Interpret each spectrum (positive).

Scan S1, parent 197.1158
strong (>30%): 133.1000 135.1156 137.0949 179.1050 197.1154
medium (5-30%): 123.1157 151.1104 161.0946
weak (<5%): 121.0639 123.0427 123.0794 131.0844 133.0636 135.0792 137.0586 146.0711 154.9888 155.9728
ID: Level 3: C11H16O3 | [M+H]+ | Loliolide or isomer | CC12CC(O)CC(C)(C)C1=CC(=O)O2. (Organoheterocyclic compounds > Benzofurans). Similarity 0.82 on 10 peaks. Eluted at 279 s.
Peak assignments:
  m/z 197.1154 C11H17O3+ (precursor)
  m/z 179.1050 C11H15O2+
  m/z 161.0946 C11H13O+
  m/z 151.1104 C10H15O+
  m/z 137.0949 C9H13O+
  m/z 137.0586 C8H9O2+
  m/z 135.1156 C10H15+
  m/z 135.0792 C9H11O+
  m/z 133.1000 C10H13+
  m/z 131.0844 C10H11+
  m/z 123.1157 C9H15+
  m/z 123.0794 C8H11O+
  m/z 123.0427 C7H7O2+
  m/z 121.0639 C8H9O+

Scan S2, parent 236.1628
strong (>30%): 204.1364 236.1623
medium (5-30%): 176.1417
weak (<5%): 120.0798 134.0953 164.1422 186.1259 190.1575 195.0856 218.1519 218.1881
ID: C14H22NO2+; most likely C14H21NO2 as [M+H]+. No structure assigned. (p = 0.97). Eluted at 250 s.
Peak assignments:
  m/z 236.1623 C14H22NO2+ (precursor)
  m/z 204.1364 C13H18NO+
  m/z 176.1417 C12H18N+

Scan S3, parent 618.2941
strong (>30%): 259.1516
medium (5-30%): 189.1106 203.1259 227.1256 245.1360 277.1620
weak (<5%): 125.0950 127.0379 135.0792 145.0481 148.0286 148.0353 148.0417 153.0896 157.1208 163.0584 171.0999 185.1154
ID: C25H48NO16+; most likely C25H44O16 as [M+NH4]+. No structure assigned. Class: Glycerolipids. (p = 0.99). Eluted at 260 s.
Possible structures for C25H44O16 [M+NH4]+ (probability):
  COC(=O)CCCCCCCC(=O)OCC(COC1OC(CO)C(O)C(O)C1O)OC1OC(CO)C(O)C(O)C1O (in silico), p=0.09
  COC(=O)CCCCCCCC(=O)OCC(O)COC1OC(COC2OC(CO)C(O)C(O)C2O)C(O)C(O)C1O (in silico), p=0.03
  other, p=0.88
Peak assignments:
  m/z 277.1620 C13H25O6+
  m/z 259.1516 C13H23O5+
  m/z 245.1360 C12H21O5+
  m/z 227.1256 C12H19O4+
  m/z 203.1259 C10H19O4+
  m/z 189.1106 C9H17O4+
  m/z 125.0950 C8H13O+

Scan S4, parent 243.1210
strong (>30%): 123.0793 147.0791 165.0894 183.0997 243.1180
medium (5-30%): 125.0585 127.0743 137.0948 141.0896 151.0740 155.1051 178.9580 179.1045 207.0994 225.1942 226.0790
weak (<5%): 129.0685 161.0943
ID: C12H19O5+; most likely C12H18O5 as [M+H]+. No structure assigned. (p = 0.83). Eluted at 244 s.
Peak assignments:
  m/z 243.1180 C12H19O5+ (precursor)
  m/z 207.0994 C12H15O3+
  m/z 183.0997 C10H15O3+
  m/z 179.1045 C11H15O2+
  m/z 165.0894 C10H13O2+
  m/z 161.0943 C11H13O+
  m/z 155.1051 C9H15O2+
  m/z 151.0740 C9H11O2+
  m/z 147.0791 C10H11O+
  m/z 141.0896 C8H13O2+
  m/z 137.0948 C9H13O+
  m/z 129.0685 C10H9+
  m/z 127.0743 C7H11O2+
  m/z 125.0585 C7H9O2+
  m/z 123.0793 C8H11O+

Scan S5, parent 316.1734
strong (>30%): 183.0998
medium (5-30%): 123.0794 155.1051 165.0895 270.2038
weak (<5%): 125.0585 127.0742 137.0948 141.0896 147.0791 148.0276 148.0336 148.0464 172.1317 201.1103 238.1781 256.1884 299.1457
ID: C15H26NO6+; most likely C15H22O6 as [M+NH4]+. No structure assigned. (p = 0.94). Eluted at 262 s.
Peak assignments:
  m/z 183.0998 C10H15O3+
  m/z 165.0895 C10H13O2+
  m/z 155.1051 C9H15O2+
  m/z 123.0794 C8H11O+

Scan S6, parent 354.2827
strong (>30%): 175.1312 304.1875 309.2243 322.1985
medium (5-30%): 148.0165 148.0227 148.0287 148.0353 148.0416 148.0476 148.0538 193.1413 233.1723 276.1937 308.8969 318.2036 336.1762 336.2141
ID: Not annotated. Eluted at 278 s.

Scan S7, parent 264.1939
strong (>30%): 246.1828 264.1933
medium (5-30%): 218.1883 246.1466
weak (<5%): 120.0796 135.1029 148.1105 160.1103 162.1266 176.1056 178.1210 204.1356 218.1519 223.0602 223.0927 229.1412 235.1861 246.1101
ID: C16H26NO2+; most likely C16H25NO2 as [M+H]+. No structure assigned. (p = 0.94). Eluted at 277 s.
Possible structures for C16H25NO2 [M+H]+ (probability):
  11-pyridin-4-ylundecanoic acid, O=C(O)CCCCCCCCCCc1ccncc1, p=0.10
  11-pyridin-2-ylundecanoic acid, O=C(O)CCCCCCCCCCc1ccccn1, p=0.09
  other, p=0.81
Peak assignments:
  m/z 264.1933 C16H26NO2+ (precursor)
  m/z 246.1828 C16H24NO+
  m/z 218.1883 C15H24N+
  m/z 218.1519 C14H20NO+

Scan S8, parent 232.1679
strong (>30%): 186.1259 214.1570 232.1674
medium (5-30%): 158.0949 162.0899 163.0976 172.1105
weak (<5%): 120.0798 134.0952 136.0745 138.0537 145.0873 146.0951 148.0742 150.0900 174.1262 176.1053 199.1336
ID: C15H22NO+; most likely C15H21NO as [M+H]+. No structure assigned. (p = 0.91). Eluted at 264 s.
Peak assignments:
  m/z 232.1674 C15H22NO+ (precursor)
  m/z 214.1570 C15H20N+
  m/z 186.1259 C13H16N+
  m/z 176.1053 C11H14NO+
  m/z 174.1262 C12H16N+
  m/z 172.1105 C12H14N+
  m/z 162.0899 C10H12NO+
  m/z 158.0949 C11H12N+
  m/z 150.0900 C9H12NO+
  m/z 148.0742 C9H10NO+
  m/z 146.0951 C10H12N+
  m/z 136.0745 C8H10NO+
  m/z 134.0952 C9H12N+
  m/z 120.0798 C8H10N+

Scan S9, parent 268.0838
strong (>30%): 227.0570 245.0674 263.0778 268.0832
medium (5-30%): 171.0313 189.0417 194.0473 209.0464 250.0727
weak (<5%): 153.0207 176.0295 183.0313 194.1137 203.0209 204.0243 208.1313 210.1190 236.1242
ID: No annotation. Eluted at 269 s.

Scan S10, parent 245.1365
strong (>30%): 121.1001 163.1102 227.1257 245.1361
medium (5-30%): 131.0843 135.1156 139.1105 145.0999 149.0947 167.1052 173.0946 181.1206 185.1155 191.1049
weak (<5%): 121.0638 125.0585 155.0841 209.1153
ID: The ion is C12H21O5+. Another ion of the same compound would help confirm this. (p = 0.98). Eluted at 275 s.
Peak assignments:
  m/z 245.1361 C12H21O5+ (precursor)
  m/z 227.1257 C12H19O4+
  m/z 209.1153 C12H17O3+
  m/z 191.1049 C12H15O2+
  m/z 185.1155 C10H17O3+
  m/z 181.1206 C11H17O2+
  m/z 173.0946 C12H13O+
  m/z 167.1052 C10H15O2+
  m/z 163.1102 C11H15O+
  m/z 155.0841 C12H11+
  m/z 149.0947 C10H13O+
  m/z 145.0999 C11H13+
  m/z 139.1105 C9H15O+
  m/z 135.1156 C10H15+
  m/z 131.0843 C10H11+
  m/z 125.0585 C7H9O2+
  m/z 121.1001 C9H13+
  m/z 121.0638 C8H9O+

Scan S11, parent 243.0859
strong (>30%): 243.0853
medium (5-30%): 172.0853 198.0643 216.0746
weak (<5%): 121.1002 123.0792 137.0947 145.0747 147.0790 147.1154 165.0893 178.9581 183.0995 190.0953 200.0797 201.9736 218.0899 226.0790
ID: Formula C12H10N4O2, ion [M+H]+. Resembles lumichrome (n1c2cc(C)c(C)cc2nc2[nH]c(=O)[nH]c(=O)c12) but not peak for peak; possibly an isomer. Belongs to Organoheterocyclic compounds > Pteridines and derivatives. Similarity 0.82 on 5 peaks. Eluted at 264 s.
Peak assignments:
  m/z 243.0853 C12H11N4O2+ (precursor)
  m/z 216.0746 C11H10N3O2+
  m/z 200.0797 C11H10N3O+
  m/z 198.0643 C11H8N3O+
  m/z 172.0853 C10H10N3+

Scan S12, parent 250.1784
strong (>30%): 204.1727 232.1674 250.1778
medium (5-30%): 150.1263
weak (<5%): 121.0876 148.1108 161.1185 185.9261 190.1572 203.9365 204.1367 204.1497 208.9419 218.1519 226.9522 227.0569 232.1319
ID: C15H24NO2+; most likely C15H23NO2 as [M+H]+. No structure assigned. (p = 0.95). Eluted at 270 s.
Possible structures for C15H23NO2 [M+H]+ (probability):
  10-pyridin-3-yldecanoic acid, O=C(O)CCCCCCCCCc1cccnc1, p=0.08
  10-pyridin-2-yldecanoic acid, O=C(O)CCCCCCCCCc1ccccn1, p=0.04
  other, p=0.88
Peak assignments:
  m/z 250.1778 C15H24NO2+ (precursor)
  m/z 232.1674 C15H22NO+
  m/z 218.1519 C14H20NO+
  m/z 204.1727 C14H22N+
  m/z 190.1572 C13H20N+
  m/z 150.1263 C10H16N+

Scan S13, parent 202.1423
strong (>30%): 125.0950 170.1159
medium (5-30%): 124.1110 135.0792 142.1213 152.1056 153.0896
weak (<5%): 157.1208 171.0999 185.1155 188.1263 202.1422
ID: The ion is C10H20NO3+. Class: Fatty Acyls. (p = 1.00). Eluted at 284 s.
Peak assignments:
  m/z 202.1422 C10H20NO3+ (precursor)
  m/z 171.0999 C9H15O3+
  m/z 170.1159 C9H16NO2+
  m/z 153.0896 C9H13O2+
  m/z 152.1056 C9H14NO+
  m/z 142.1213 C8H16NO+
  m/z 135.0792 C9H11O+
  m/z 125.0950 C8H13O+
  m/z 124.1110 C8H14N+

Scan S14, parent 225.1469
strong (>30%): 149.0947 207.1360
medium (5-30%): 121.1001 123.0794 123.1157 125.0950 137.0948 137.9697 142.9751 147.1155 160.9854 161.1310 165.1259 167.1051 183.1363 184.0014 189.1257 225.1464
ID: C13H21O3+; most likely C13H20O3 as [M+H]+. No structure assigned. (p = 0.93). Eluted at 270 s.
Possible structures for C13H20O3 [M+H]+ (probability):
  CC(=O)C=CC12OC1(C)CC(O)CC2(C)C, p=0.06
  3,4-Dihydroxy-beta-ionone, CC(=O)C=CC1=C(C)C(O)C(O)CC1(C)C, p=0.03
  CC(=O)C=CC12CC(O)CC(C)(C)C1(C)O2, p=0.03
  other, p=0.88
Peak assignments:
  m/z 225.1464 C13H21O3+ (precursor)
  m/z 207.1360 C13H19O2+
  m/z 189.1257 C13H17O+
  m/z 183.1363 C11H19O2+
  m/z 167.1051 C10H15O2+
  m/z 165.1259 C11H17O+
  m/z 161.1310 C12H17+
  m/z 149.0947 C10H13O+
  m/z 147.1155 C11H15+
  m/z 137.0948 C9H13O+
  m/z 125.0950 C8H13O+
  m/z 123.1157 C9H15+
  m/z 123.0794 C8H11O+
  m/z 121.1001 C9H13+

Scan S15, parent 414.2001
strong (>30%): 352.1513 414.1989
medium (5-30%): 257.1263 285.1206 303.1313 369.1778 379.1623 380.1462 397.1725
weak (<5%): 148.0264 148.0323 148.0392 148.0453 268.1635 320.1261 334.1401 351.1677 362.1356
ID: The ion is C22H28N3O5+. (p = 0.99). Eluted at 252 s.
Peak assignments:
  m/z 414.1989 C22H28N3O5+ (precursor)
  m/z 397.1725 C22H25N2O5+
  m/z 379.1623 C22H23N2O4+
  m/z 369.1778 C21H25N2O4+
  m/z 352.1513 C21H22NO4+
  m/z 351.1677 C21H23N2O3+
  m/z 334.1401 C21H20NO3+
  m/z 303.1313 C16H19N2O4+
  m/z 285.1206 C16H17N2O3+
  m/z 268.1635 C13H22N3O3+
  m/z 257.1263 C15H17N2O2+

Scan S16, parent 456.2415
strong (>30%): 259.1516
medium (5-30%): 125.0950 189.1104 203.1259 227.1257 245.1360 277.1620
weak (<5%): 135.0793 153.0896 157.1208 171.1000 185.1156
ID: C19H38NO11+; most likely C19H34O11 as [M+NH4]+. No structure assigned. Class: Glycerolipids. (p = 1.00). Eluted at 288 s.
Peak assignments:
  m/z 277.1620 C13H25O6+
  m/z 259.1516 C13H23O5+
  m/z 245.1360 C12H21O5+
  m/z 227.1257 C12H19O4+
  m/z 203.1259 C10H19O4+
  m/z 189.1104 C9H17O4+
  m/z 125.0950 C8H13O+

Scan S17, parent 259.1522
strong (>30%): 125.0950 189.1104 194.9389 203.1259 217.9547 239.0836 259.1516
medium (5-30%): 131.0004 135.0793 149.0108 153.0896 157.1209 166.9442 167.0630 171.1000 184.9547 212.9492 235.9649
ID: The ion is C13H23O5+. Another ion of the same compound would help confirm this. (p = 0.98). Eluted at 288 s.
Peak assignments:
  m/z 259.1516 C13H23O5+ (precursor)
  m/z 203.1259 C10H19O4+
  m/z 189.1104 C9H17O4+
  m/z 171.1000 C9H15O3+
  m/z 157.1209 C9H17O2+
  m/z 153.0896 C9H13O2+
  m/z 135.0793 C9H11O+
  m/z 125.0950 C8H13O+

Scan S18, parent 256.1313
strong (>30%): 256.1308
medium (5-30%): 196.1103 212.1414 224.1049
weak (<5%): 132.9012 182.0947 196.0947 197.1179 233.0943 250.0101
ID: The ion is C16H18NO2+. (p = 0.99). Eluted at 278 s.
Peak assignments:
  m/z 256.1308 C16H18NO2+ (precursor)
  m/z 224.1049 C15H14NO+
  m/z 212.1414 C15H18N+
  m/z 196.1103 C14H14N+
  m/z 182.0947 C13H12N+

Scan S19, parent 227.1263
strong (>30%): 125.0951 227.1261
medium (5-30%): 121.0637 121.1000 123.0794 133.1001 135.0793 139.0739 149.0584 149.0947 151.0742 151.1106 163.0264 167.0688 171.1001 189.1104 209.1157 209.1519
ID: C12H19O4+; most likely C12H18O4 as [M+H]+. No structure assigned. (p = 0.83). Eluted at 251 s.
Peak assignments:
  m/z 227.1261 C12H19O4+ (precursor)
  m/z 209.1157 C12H17O3+
  m/z 189.1104 C9H17O4+
  m/z 171.1001 C9H15O3+
  m/z 167.0688 C9H11O3+
  m/z 151.1106 C10H15O+
  m/z 151.0742 C9H11O2+
  m/z 149.0947 C10H13O+
  m/z 149.0584 C9H9O2+
  m/z 139.0739 C8H11O2+
  m/z 135.0793 C9H11O+
  m/z 133.1001 C10H13+
  m/z 125.0951 C8H13O+
  m/z 123.0794 C8H11O+
  m/z 121.1000 C9H13+
  m/z 121.0637 C8H9O+

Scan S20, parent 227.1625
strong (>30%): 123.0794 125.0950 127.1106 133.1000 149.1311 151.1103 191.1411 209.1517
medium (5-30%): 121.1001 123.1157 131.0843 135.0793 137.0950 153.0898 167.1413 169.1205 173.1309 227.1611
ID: The ion is C13H23O3+. (p = 1.00). Eluted at 244 s.
Peak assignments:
  m/z 227.1611 C13H23O3+ (precursor)
  m/z 209.1517 C13H21O2+
  m/z 191.1411 C13H19O+
  m/z 173.1309 C13H17+
  m/z 169.1205 C10H17O2+
  m/z 167.1413 C11H19O+
  m/z 153.0898 C9H13O2+
  m/z 151.1103 C10H15O+
  m/z 149.1311 C11H17+
  m/z 137.0950 C9H13O+
  m/z 133.1000 C10H13+
  m/z 131.0843 C10H11+
  m/z 127.1106 C8H15O+
  m/z 125.0950 C8H13O+
  m/z 123.1157 C9H15+
  m/z 123.0794 C8H11O+
  m/z 121.1001 C9H13+

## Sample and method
Instrument: Orbitrap Fusion
Preparation in this study: Positive mode LC-MS/MS on an Orbitrap Fusion; MS2 acquisition.
Method: positive mode, MS2, Orbitrap Fusion
Title: DOM Interlab-LCMS 2021 - lab20
